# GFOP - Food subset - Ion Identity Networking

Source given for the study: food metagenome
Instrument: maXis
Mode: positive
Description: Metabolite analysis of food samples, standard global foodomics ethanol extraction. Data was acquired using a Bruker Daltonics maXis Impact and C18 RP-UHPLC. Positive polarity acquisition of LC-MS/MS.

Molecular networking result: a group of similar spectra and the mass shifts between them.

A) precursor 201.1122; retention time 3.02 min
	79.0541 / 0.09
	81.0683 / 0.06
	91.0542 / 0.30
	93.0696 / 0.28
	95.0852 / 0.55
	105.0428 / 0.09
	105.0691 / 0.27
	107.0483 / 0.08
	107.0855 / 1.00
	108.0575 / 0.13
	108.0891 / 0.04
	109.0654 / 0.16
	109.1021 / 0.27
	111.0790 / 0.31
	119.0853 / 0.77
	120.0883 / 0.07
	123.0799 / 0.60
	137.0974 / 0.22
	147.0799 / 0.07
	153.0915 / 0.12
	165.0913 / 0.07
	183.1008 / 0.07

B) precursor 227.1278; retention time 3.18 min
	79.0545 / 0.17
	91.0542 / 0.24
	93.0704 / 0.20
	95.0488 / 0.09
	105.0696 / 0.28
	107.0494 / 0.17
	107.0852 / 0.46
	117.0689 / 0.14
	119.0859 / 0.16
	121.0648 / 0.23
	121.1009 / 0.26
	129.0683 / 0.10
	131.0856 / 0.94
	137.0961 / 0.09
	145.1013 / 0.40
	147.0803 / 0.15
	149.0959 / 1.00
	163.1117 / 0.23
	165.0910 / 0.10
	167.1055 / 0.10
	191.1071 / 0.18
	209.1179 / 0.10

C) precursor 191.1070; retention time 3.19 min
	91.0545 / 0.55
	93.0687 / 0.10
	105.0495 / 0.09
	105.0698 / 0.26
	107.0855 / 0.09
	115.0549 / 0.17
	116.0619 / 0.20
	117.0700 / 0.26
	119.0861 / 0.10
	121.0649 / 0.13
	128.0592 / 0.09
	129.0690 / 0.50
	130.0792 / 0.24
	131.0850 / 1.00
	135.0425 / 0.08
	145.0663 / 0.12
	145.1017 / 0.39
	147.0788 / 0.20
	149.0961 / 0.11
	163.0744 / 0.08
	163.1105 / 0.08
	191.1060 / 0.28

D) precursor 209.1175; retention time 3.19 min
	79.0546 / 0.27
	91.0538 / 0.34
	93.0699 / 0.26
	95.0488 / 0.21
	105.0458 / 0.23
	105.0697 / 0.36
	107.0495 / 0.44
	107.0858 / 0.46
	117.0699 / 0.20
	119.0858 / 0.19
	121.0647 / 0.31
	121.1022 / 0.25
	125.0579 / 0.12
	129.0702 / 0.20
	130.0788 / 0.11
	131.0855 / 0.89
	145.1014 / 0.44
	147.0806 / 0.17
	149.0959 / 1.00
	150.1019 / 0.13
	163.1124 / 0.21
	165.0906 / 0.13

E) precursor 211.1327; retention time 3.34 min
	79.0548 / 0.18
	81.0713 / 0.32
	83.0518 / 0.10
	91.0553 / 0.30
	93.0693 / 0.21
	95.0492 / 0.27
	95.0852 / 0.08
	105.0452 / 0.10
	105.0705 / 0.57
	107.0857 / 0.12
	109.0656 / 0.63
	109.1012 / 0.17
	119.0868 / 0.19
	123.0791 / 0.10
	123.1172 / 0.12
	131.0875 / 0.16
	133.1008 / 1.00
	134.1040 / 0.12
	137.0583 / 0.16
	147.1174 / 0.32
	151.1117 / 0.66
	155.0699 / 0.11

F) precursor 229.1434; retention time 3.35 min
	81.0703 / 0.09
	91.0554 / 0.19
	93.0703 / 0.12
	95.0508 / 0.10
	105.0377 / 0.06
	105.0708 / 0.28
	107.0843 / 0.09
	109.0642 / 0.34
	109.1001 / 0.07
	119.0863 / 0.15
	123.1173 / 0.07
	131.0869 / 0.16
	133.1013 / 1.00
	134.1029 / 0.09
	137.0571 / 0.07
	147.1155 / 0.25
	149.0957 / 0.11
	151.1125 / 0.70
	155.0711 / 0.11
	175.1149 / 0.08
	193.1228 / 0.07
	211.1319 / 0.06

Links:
B - D: 18.0104 (+H2O)
F - B: 2.0156 (+H2)
B - C: 36.0208 (+H4O2)
B - A: 26.0156 (+C2H2)
E - D: 2.0153 (+H2)

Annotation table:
B: Level 2: 12-hydroxyjasmonic acid | C12H18O4 | [M+H]+ | O=C(O)CC1CCC(=O)C1CC=CCCO
D: Ion formula C12H17O3+; adduct and structure open.
F: C12H21O4+; most likely C12H20O4 as [M+H]+. No structure assigned.
C: Ion formula C12H15O2+; adduct and structure open.
A: C10H17O4+; most likely C10H16O4 as [M+H]+. No structure assigned.
E: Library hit: Jasmonic acid; C12H18O3; [M+H]+; CCC=CCC1C(=O)CCC1CC(=O)O. Compound class: Lipids and lipid-like molecules > Fatty Acyls.
